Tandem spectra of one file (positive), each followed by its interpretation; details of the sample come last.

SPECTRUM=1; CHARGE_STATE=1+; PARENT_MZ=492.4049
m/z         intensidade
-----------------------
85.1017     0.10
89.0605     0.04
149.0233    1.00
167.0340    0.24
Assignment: Ion C30H54NO4+, likely [M+NH4]+ of C30H50O4; structure open. Likely class: Benzene and substituted derivatives. Observed at 447 s.
Possible structures for C30H50O4 [M+NH4]+ (probability): Diundecyl phthalate, CCCCCCCCCCCOC(=O)c1ccccc1C(=O)OCCCCCCCCCCC 0.04; bis(9-methyldecyl) benzene-1,4-dicarboxylate, CC(C)CCCCCCCCOC(=O)c1ccc(C(=O)OCCCCCCCCC(C)C)cc1 0.03; CCCCCCCCCCCCOC(=O)c1ccc(C(=O)OCCCCCCCCCC)cc1 (in silico) 0.03; other 0.90
Annotated peaks: 85.1017 = C6H13+; 149.0233 = C8H5O3+; 167.0340 = C8H7O4+

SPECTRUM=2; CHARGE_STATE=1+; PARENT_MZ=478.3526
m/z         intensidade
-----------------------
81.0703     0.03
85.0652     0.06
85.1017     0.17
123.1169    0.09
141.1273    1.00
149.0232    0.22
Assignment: Tentative composition C28H48NO5+. Observed at 443 s.
Annotated peaks: 85.0652 = C5H9O+; 85.1017 = C6H13+; 123.1169 = C9H15+; 141.1273 = C9H17O+; 149.0232 = C8H5O3+

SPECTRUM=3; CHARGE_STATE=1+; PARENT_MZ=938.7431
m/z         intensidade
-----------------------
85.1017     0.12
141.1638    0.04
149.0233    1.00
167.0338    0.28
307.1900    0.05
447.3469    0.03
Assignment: No annotation. Observed at 437 s.

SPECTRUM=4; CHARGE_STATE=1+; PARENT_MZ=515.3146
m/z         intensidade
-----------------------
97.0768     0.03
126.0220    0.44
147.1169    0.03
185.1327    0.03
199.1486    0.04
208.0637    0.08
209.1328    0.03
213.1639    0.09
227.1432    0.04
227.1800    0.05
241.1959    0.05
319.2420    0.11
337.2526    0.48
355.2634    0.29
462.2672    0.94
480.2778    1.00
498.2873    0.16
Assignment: Level 3: related to the [M+NH4]+ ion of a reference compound, CC(CCC(=O)O)C1CCC2C3C(O)CC4CC(NCCS(=O)(=O)O)CCC4(C)C3CCC12C, with -H2 (-2.0157 Da). Ion C26H47N2O6S+, neutral C26H43NO6S. The link is tentative. Observed at 512 s.
Annotated peaks: 126.0220 = C2H8NO3S+; 147.1169 = C11H15+; 185.1327 = C14H17+; 199.1486 = C15H19+; 213.1639 = C16H21+; 227.1432 = C16H19O+; 355.2634 = C24H35O2+; 462.2672 = C26H40NO4S+ loss of 2 H2O + NH3; 480.2778 = C26H42NO5S+ loss of H2O + NH3; 498.2873 = C26H44NO6S+ loss of NH3

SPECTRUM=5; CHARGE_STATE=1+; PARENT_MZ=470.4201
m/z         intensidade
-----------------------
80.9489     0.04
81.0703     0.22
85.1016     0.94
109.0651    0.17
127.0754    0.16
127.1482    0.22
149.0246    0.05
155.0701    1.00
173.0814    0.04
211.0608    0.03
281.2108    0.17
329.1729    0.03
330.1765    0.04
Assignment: The ion is C28H56NO4+. Likely class: Fatty Acyls. Observed at 437 s.
Annotated peaks: 81.0703 = C6H9+; 85.1016 = C6H13+; 109.0651 = C7H9O+; 127.0754 = C7H11O2+; 127.1482 = C9H19+; 155.0701 = C8H11O3+; 173.0814 = C8H13O4+

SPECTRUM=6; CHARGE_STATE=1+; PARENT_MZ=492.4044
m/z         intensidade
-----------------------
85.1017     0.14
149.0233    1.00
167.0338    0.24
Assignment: Ion C30H54NO4+, likely [M+NH4]+ of C30H50O4; structure open. Likely class: Benzene and substituted derivatives. Observed at 430 s.
Possible structures for C30H50O4 [M+NH4]+ (probability): Diundecyl phthalate, CCCCCCCCCCCOC(=O)c1ccccc1C(=O)OCCCCCCCCCCC 0.04; bis(9-methyldecyl) benzene-1,4-dicarboxylate, CC(C)CCCCCCCCOC(=O)c1ccc(C(=O)OCCCCCCCCC(C)C)cc1 0.03; CCCCCCCCCCCCOC(=O)c1ccc(C(=O)OCCCCCCCCCC)cc1 (in silico) 0.03; other 0.90
Annotated peaks: 85.1017 = C6H13+; 149.0233 = C8H5O3+; 167.0338 = C8H7O4+

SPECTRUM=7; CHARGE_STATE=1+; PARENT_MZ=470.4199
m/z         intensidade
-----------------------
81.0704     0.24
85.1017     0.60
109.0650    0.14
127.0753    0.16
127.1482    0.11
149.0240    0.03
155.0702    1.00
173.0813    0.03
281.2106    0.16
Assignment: The ion is C28H56NO4+. Likely class: Fatty Acyls. Observed at 448 s.
Annotated peaks: 81.0704 = C6H9+; 85.1017 = C6H13+; 109.0650 = C7H9O+; 127.0753 = C7H11O2+; 127.1482 = C9H19+; 155.0702 = C8H11O3+

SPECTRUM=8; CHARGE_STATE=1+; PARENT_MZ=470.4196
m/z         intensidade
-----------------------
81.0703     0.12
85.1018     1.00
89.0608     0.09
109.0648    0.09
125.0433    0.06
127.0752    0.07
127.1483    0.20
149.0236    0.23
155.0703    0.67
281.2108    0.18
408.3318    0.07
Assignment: The ion is C28H56NO4+. Likely class: Fatty Acyls. Observed at 427 s.
Annotated peaks: 81.0703 = C6H9+; 85.1018 = C6H13+; 109.0648 = C7H9O+; 127.0752 = C7H11O2+; 127.1483 = C9H19+; 155.0703 = C8H11O3+

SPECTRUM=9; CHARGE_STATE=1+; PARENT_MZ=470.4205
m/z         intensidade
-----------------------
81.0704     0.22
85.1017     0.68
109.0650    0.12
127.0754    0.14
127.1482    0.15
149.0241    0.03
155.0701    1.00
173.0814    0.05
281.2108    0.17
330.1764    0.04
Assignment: The ion is C28H56NO4+. Likely class: Fatty Acyls. Observed at 442 s.
Annotated peaks: 81.0704 = C6H9+; 85.1017 = C6H13+; 109.0650 = C7H9O+; 127.0754 = C7H11O2+; 127.1482 = C9H19+; 155.0701 = C8H11O3+; 173.0814 = C8H13O4+

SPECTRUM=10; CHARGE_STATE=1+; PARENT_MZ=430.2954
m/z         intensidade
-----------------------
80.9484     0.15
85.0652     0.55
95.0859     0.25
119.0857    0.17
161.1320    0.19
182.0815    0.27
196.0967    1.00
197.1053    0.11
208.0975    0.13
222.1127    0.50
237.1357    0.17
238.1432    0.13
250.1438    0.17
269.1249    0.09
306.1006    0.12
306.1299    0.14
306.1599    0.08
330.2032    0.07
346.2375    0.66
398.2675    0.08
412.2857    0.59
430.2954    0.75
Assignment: The ion is C26H40NO4+. Likely class: Prenol lipids. Observed at 435 s.
Annotated peaks: 85.0652 = C5H9O+; 95.0859 = C7H11+; 119.0857 = C9H11+; 161.1320 = C12H17+; 182.0815 = C9H12NO3+; 196.0967 = C10H14NO3+; 197.1053 = C10H15NO3+•; 208.0975 = C11H14NO3+; 222.1127 = C12H16NO3+; 237.1357 = C13H19NO3+•; 238.1432 = C13H20NO3+; 250.1438 = C14H20NO3+; 346.2375 = C21H32NO3+ loss of C5H8O; 412.2857 = C26H38NO3+ loss of H2O; 430.2954 = precursor

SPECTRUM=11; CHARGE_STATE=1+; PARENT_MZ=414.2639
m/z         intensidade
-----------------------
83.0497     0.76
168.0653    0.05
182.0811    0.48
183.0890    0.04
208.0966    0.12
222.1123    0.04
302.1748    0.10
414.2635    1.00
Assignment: The ion is C25H36NO4+. Likely class: Prenol lipids. Observed at 423 s.
Annotated peaks: 83.0497 = C5H7O+; 168.0653 = C8H10NO3+; 182.0811 = C9H12NO3+; 208.0966 = C11H14NO3+; 222.1123 = C12H16NO3+; 302.1748 = C18H24NO3+; 414.2635 = precursor

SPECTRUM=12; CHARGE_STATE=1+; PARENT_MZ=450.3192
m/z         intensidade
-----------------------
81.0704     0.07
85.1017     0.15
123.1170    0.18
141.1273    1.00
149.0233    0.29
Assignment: Ion C26H44NO5+, likely [M+NH4]+ of C26H40O5; structure open. Likely class: Benzene and substituted derivatives. Observed at 438 s.
Annotated peaks: 81.0704 = C6H9+; 85.1017 = C6H13+; 123.1170 = C9H15+; 141.1273 = C9H17O+; 149.0233 = C8H5O3+

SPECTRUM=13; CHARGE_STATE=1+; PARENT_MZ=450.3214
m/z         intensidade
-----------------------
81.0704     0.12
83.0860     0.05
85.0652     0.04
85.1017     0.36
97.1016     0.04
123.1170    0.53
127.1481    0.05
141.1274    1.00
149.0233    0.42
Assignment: The ion is C26H44NO5+. Likely class: Benzene and substituted derivatives. Observed at 434 s.
Annotated peaks: 81.0704 = C6H9+; 83.0860 = C6H11+; 85.0652 = C5H9O+; 85.1017 = C6H13+; 97.1016 = C7H13+; 123.1170 = C9H15+; 127.1481 = C9H19+; 141.1274 = C9H17O+; 149.0233 = C8H5O3+

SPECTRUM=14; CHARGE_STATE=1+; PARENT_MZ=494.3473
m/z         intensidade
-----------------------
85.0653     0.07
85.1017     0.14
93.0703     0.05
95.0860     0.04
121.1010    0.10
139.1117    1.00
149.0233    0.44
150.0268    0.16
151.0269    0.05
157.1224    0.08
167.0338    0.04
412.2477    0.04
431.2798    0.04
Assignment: The ion is C28H48NO6+. Observed at 428 s.
Annotated peaks: 85.0653 = C5H9O+; 85.1017 = C6H13+; 93.0703 = C7H9+; 121.1010 = C9H13+; 139.1117 = C9H15O+; 149.0233 = C8H5O3+; 157.1224 = C9H17O2+; 167.0338 = C8H7O4+

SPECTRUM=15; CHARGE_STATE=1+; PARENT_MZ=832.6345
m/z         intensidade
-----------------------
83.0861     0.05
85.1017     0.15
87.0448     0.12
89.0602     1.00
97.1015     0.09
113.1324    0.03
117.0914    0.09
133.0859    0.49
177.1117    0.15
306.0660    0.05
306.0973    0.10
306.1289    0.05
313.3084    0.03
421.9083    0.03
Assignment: Ion C42H90NO14+, likely [M+NH4]+ of C42H86O14; structure open. Likely class: Organooxygen compounds. Observed at 455 s.
Possible structures for C42H86O14 [M+NH4]+ (probability): CCCCCCCCCCCCCCCCOCCOCCOCCOCCOCCOCCOCCOCCOCCOCCOCCOCCOCCO 0.30; other 0.70
Annotated peaks: 83.0861 = C6H11+; 85.1017 = C6H13+; 87.0448 = C4H7O2+; 89.0602 = C4H9O2+; 97.1015 = C7H13+; 117.0914 = C6H13O2+; 133.0859 = C6H13O3+; 177.1117 = C8H17O4+; 306.0660 = C7H16NO12+

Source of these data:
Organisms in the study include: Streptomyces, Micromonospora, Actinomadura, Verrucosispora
Mass spectrometer: Q Exactive
Material: bacterial culture crude extract
Extract: ethyl acetate
Method: Q Exactive, C18, positive mode
Strain: PTE-061
Medium: medium A1
Time: 7 days
Study: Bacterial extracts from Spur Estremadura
